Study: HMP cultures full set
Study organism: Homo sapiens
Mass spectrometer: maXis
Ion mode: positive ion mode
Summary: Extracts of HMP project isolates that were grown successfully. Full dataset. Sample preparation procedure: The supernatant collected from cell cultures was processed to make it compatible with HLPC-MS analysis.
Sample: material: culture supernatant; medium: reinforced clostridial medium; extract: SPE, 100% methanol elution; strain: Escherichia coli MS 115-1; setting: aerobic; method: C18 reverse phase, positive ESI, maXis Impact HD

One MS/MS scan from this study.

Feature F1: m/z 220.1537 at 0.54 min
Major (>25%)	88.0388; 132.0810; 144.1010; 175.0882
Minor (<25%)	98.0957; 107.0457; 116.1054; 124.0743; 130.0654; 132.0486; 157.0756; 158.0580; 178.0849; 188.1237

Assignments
F1 (220.1537): Ion C10H22NO4+, likely [M+H]+ of C10H21NO4; structure open. Estimated probability 0.93.
Peaks: 88.0388 C3H6NO2+; 98.0957 C6H12N+; 124.0743 C7H10NO+ loss of C3H12O3; 132.0810 C9H10N+ loss of CH12O4; 144.1010 C7H14NO2+ loss of C3H8O2
